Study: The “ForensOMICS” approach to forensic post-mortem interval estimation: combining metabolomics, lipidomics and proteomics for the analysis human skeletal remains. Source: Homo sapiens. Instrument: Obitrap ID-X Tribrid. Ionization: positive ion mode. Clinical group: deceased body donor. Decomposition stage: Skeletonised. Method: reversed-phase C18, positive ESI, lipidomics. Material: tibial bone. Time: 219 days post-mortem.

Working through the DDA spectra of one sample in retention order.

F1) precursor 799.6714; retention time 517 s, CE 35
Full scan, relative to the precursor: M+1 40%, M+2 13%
**above 30% of base peak** 184.074 [C5H15NO4P+]
**5-30%** 86.096 [C5H12N+],125.000 [C2H6O4P+]
**below 5%** 89.060,133.086,799.673 [C46H92N2O6P+ precursor]
ID: Lipid: SM 41:2;O2 (C46H91N2O6P, [M+H]+).

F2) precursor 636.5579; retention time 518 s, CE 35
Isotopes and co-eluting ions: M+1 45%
**above 30% of base peak** 89.060,95.086 [C7H11+],337.275 [C21H37O3+],339.290 [C21H39O3+],601.521 [C39H69O4+ (H2O + NH3 lost)]
**5-30%** 81.070 [C6H9+],83.086 [C6H11+],87.044 [C4H7O2+],93.070 [C7H9+],97.101 [C7H13+],109.101 [C8H13+],121.101 [C9H13+],133.086,177.113
ID: DG 18:1_18:2, C39H70O5, [M+NH4]+; diacylglycerol by its class-specific fragments. Chain lengths come from the fragments; sn-positions and double-bond positions are open.

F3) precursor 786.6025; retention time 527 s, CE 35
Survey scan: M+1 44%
**above 30% of base peak** 631.567 [C41H75O4+]
**below 5%** 95.085 [C7H11+],97.101,109.101,121.101,358.323
ID: The ion is C44H85NO8P+. Confidence 0.99.

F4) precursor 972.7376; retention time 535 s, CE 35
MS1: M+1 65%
**above 30% of base peak** 264.269 [C18H34N+],630.621 [C42H80NO2+]
**5-30%** 252.269 [C17H34N+],282.280 [C18H36NO+],612.610 [C42H78NO+],954.728 [C54H100NO12+ (H2O lost)]
**below 5%** 221.819,229.902,280.076,389.716,465.471,558.218,600.609,792.676
ID: Ion C54H102NO13+, likely [M+H]+ of C54H101NO13; structure open. Confidence 0.96.

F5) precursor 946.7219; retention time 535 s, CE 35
**above 30% of base peak** 264.269 [C18H34N+],604.604 [C40H78NO2+]
**5-30%** 252.269 [C17H34N+],282.280 [C18H36NO+],586.593 [C40H76NO+],928.711 [C52H98NO12+ (H2O lost)]
**below 5%** 133.086,328.843,383.915,481.173,526.524,533.273,901.704,946.710 [C52H100NO13+ precursor]
ID: Ion C52H100NO13+, likely [M+H]+ of C52H99NO13; structure open. Confidence 0.97.

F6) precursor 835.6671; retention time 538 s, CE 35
**above 30% of base peak** 89.060,133.086,652.602,776.595 [C44H84NNaO6P+ (C3H9N lost)],835.667 [C47H93N2NaO6P+ precursor]
**5-30%** 117.091 [C6H13O2+],146.982 [C2H5NaO4P+],177.112,221.138,341.343,612.607
**below 5%** 131.070,337.883,437.698
ID: Lipid SM 42:2;O2 (C47H93N2O6P, [M+Na]+); chains and positions are not fixed. Confidence 0.96.

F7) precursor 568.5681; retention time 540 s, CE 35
**above 30% of base peak** 266.285 [C18H36N+],284.295 [C18H38NO+],302.306 [C18H40NO2+],550.557 [C36H72NO2+ (H2O lost)],568.567 [C36H74NO3+ precursor]
**5-30%** 81.070,85.101,89.060,95.086 [C7H11+],97.101 [C7H13+],133.086,177.112,254.285 [C17H36N+],532.546 [C36H70NO+ (2 H2O lost)]
ID: C36H73NO3, [M+H]+: Cer 36:0;O2 or an isomer (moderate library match).

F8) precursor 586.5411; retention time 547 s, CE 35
**above 30% of base peak** 89.060,133.086,292.116,313.275 [C19H37O3+],371.228,551.504 [C35H67O4+ (H2O + NH3 lost)]
**5-30%** 85.101 [C6H13+],95.077,103.039 [C4H7O3+],110.919,178.804,192.144,246.738,267.009
ID: [M+NH4]+ of DG 16:0_16:0, C35H68O5 (rule-based lipid annotation).

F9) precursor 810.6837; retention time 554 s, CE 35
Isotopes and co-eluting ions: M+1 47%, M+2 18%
**above 30% of base peak** 264.269 [C18H34N+]
**5-30%** 252.269 [C17H34N+],282.280 [C18H36NO+],612.610 [C42H78NO+],630.620 [C42H80NO2+],792.673 [C48H90NO7+ (H2O lost)]
**below 5%** 600.609,614.625
ID: Head-group and chain ions give hexosylceramide: HexCer 18:1;O2/24:1, C48H91NO8, [M+H]+.

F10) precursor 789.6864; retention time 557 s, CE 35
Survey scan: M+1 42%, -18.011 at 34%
**above 30% of base peak** 184.074 [C5H15NO4P+]
**5-30%** 86.096 [C5H12N+],125.000 [C2H6O4P+],361.360,726.644
**below 5%** 165.091,789.688 [C45H94N2O6P+ precursor]
ID: [M+H]+ of SM 40:0;O2, C45H93N2O6P (rule-based lipid annotation).

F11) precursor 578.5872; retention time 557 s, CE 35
**above 30% of base peak** 89.060,133.086,177.112,266.285 [C18H36N+],312.327 [C20H42NO+],560.577 [C38H74NO+ (H2O lost)],578.587 [C38H76NO2+ precursor]
**5-30%** 85.101 [C6H13+],87.044 [C4H7O2+],131.071,134.090,264.268 [C18H34N+],265.272,284.295 [C18H38NO+]
ID: The ion is C38H76NO2+. Confidence 1.00.
Ranked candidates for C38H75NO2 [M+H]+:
  N-[(E,2S,3R)-3-hydroxyoctadec-4-en-2-yl]icosanamide, CCCCCCCCCCCCCC=CC(O)C(C)NC(=O)CCCCCCCCCCCCCCCCCCC: 0.24
  none of these: 0.76

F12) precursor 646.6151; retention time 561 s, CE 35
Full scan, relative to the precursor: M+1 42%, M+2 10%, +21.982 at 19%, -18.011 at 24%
**above 30% of base peak** 262.254 [C18H32N+],264.269 [C18H34N+],628.604 [C42H78NO2+ (H2O lost)]
**5-30%** 82.065 [C5H8N+],89.060,133.086,250.254 [C17H32N+],252.269 [C17H34N+],280.264 [C18H34NO+],282.280 [C18H36NO+],610.594 [C42H76NO+ (2 H2O lost)]
**below 5%** 81.070,95.086,598.594
ID: Lipid: Cer 42:3;O2 (C42H79NO3, [M+H]+).

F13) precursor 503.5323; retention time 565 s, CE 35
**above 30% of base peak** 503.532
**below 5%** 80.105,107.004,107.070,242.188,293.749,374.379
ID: No confident match or formula.

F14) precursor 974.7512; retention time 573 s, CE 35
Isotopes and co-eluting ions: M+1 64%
**above 30% of base peak** 264.269 [C18H34N+],632.637
**5-30%** 252.269 [C17H34N+],282.280 [C18H36NO+],545.506,546.509,614.625 [C42H80NO+],956.743 [C54H102NO12+ (H2O lost)]
**below 5%** 131.996,157.158,164.921,828.167
ID: Level 3: C54H103NO13 | [M+H]+ | Hex2Cer 18:1;O2/24:0 or isomer.

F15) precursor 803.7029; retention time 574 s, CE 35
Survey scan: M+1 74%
**above 30% of base peak** 184.074 [C5H15NO4P+],375.375
**5-30%** 125.000 [C2H6O4P+],144.840,167.951,175.094,269.905,338.823
**below 5%** 89.905,95.104,106.049 [C3H8NO3+],108.115
ID: Lipid: SM 41:0;O2 (C46H95N2O6P, [M+H]+).

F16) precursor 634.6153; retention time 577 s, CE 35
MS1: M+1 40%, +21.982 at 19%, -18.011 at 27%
**above 30% of base peak** 250.254 [C17H32N+],264.269 [C18H34N+],616.605 [C41H78NO2+ (H2O lost)]
**5-30%** 82.065 [C5H8N+],238.253 [C16H32N+],252.269 [C17H34N+],268.264 [C17H34NO+],282.280 [C18H36NO+],598.594 [C41H76NO+ (2 H2O lost)]
**below 5%** 236.238 [C16H30N+],586.594
ID: [M+H]+ of Cer 41:2;O2, C41H79NO3 (rule-based lipid annotation).

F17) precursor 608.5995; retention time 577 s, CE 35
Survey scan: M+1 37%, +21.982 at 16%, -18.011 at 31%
**above 30% of base peak** 236.238 [C16H30N+],250.253 [C17H32N+],264.269 [C18H34N+],590.589 [C39H76NO2+ (H2O lost)]
**5-30%** 82.065 [C5H8N+],238.253 [C16H32N+],254.248 [C16H32NO+],268.264 [C17H34NO+],282.280 [C18H36NO+],572.578 [C39H74NO+ (2 H2O lost)]
**below 5%** 89.060,224.238 [C15H30N+],252.269 [C17H34N+],278.285 [C19H36N+]
ID: ceramide; Cer 39:1;O2; C39H77NO3; [M+H]+.

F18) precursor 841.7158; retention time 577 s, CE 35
**above 30% of base peak** 184.074 [C5H15NO4P+],264.269 [C18H34N+]
**5-30%** 125.000 [C2H6O4P+],252.269 [C17H34N+],265.273,823.691,841.719 [C49H98N2O6P+ precursor]
**below 5%** 228.205,277.274,302.899,320.036,341.857,456.087,561.314
ID: sphingomyelin; SM 44:2;O2; C49H97N2O6P; [M+H]+.

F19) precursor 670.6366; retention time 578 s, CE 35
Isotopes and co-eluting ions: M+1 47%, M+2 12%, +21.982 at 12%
**above 30% of base peak** 282.280 [C18H36NO+],652.626 [C41H82NO4+ (H2O lost)]
**5-30%** 264.269 [C18H34N+],265.253 [C18H33O+],300.290 [C18H38NO2+],616.605 [C41H78NO2+ (3 H2O lost)],634.615 [C41H80NO3+ (2 H2O lost)],670.636 [C41H84NO5+ precursor]
**below 5%** 86.060,252.269 [C17H34N+],254.284,270.280,370.370
ID: Ion C41H84NO5+, likely [M+H]+ of C41H83NO5; structure open. Confidence 0.99.

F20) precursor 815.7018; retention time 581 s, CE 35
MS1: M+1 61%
**above 30% of base peak** 184.074 [C5H15NO4P+]
**5-30%** 125.000 [C2H6O4P+]
**below 5%** 815.703 [C47H96N2O6P+ precursor]
ID: Ion C47H96N2O6P+, likely [M+H]+ of C47H95N2O6P; structure open. Confidence 0.91.

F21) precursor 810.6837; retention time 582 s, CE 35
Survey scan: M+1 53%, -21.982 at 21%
**above 30% of base peak** 264.269 [C18H34N+],630.620 [C42H80NO2+]
**5-30%** 227.128 [C12H19O4+],252.269 [C17H34N+],282.281,509.385 [C30H53O6+],511.401 [C30H55O6+],605.551 [C39H73O4+],618.620 [C41H80NO2+],632.633 [C42H82NO2+],648.631 [C42H82NO3+],810.684 [C48H92NO8+ precursor]
**below 5%** 95.086,775.648 [C48H87O7+ (H2O + NH3 lost)]
ID: hexosylceramide; HexCer 18:1;O2/24:1; C48H91NO8; [M+H]+.

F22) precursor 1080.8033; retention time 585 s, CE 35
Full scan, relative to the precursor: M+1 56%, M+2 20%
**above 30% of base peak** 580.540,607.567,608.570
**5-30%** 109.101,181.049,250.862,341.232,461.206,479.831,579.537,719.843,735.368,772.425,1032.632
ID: No confident match or formula.

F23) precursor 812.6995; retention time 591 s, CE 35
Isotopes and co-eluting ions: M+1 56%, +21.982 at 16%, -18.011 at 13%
**above 30% of base peak** 264.269 [C18H34N+]
**5-30%** 252.269 [C17H34N+],282.280 [C18H36NO+],614.625 [C42H80NO+],632.635 [C42H82NO2+],794.688 [C48H92NO7+ (H2O lost)]
**below 5%** 368.390,616.640
ID: [M+H]+ of HexCer 18:1;O2/24:0, C48H93NO8 (rule-based lipid annotation).

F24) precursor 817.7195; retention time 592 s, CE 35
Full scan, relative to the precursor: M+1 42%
**above 30% of base peak** 184.074 [C5H15NO4P+]
**5-30%** 125.000 [C2H6O4P+],389.391,817.725 [C47H98N2O6P+ precursor]
ID: Lipid: SM 42:0;O2 (C47H97N2O6P, [M+H]+).

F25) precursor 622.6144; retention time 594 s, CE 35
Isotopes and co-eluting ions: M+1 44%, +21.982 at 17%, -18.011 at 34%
**above 30% of base peak** 264.269 [C18H34N+]
**5-30%** 252.269 [C17H34N+],282.280 [C18H36NO+],586.594 [C40H76NO+ (2 H2O lost)],604.604 [C40H78NO2+ (H2O lost)]
**below 5%** 82.065,250.253
ID: Fragments are those of a ceramide. Mass fits Cer 18:1;O2/22:0, C40H79NO3, as [M+H]+.

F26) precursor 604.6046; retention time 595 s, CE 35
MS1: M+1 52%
**above 30% of base peak** 264.269 [C18H34N+]
**5-30%** 252.269 [C17H34N+],282.280 [C18H36NO+],604.604 [C40H78NO2+ precursor]
**below 5%** 82.065,236.238,250.253,340.359,586.593 [C40H76NO+ (H2O lost)]
ID: The ion is C40H78NO2+. Confidence 1.00. May be an in-source fragment of F25.

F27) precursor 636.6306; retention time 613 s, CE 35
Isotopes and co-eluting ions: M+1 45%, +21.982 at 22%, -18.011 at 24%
**above 30% of base peak** 264.269 [C18H34N+],618.619 [C41H80NO2+ (H2O lost)]
**5-30%** 250.253 [C17H32N+],252.269 [C17H34N+],282.280 [C18H36NO+],600.608 [C41H78NO+ (2 H2O lost)]
**below 5%** 82.065 [C5H8N+],238.253,588.609
ID: Level 3: Cer 18:1;O2/23:0 | C41H81NO3 | [M+H]+.

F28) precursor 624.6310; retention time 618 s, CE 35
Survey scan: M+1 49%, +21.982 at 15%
**above 30% of base peak** 266.285 [C18H36N+],284.295 [C18H38NO+],302.306 [C18H40NO2+],606.619 [C40H80NO2+ (H2O lost)],624.630 [C40H82NO3+ precursor]
**5-30%** 81.070,89.060,95.086 [C7H11+],254.285 [C17H36N+],340.358 [C22H46NO+],588.609 [C40H78NO+ (2 H2O lost)]
**below 5%** 97.101 [C7H13+],109.101 [C8H13+],133.086
ID: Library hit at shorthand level: Cer 40:0;O2 | C40H81NO3 | [M+H]+. Only the total of carbons and double bonds is known.

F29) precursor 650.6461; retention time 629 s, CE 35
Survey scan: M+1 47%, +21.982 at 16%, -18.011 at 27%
**above 30% of base peak** 264.269 [C18H34N+]
**5-30%** 252.269 [C17H34N+],282.280 [C18H36NO+],614.625 [C42H80NO+ (2 H2O lost)],632.636 [C42H82NO2+ (H2O lost)]
**below 5%** 82.065
ID: [M+H]+ of Cer 18:1;O2/24:0, C42H83NO3 (rule-based lipid annotation).

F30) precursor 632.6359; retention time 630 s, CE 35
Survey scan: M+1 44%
**above 30% of base peak** 266.285 [C18H36N+],616.640
**5-30%** 264.269 [C18H34N+],265.273,284.296 [C18H38NO+],368.391
**below 5%** 81.070,83.086,95.086,109.102,283.284
ID: Ion C42H82NO2+, likely [M+H-H2O]+ of C42H83NO3; structure open. Confidence 0.92.
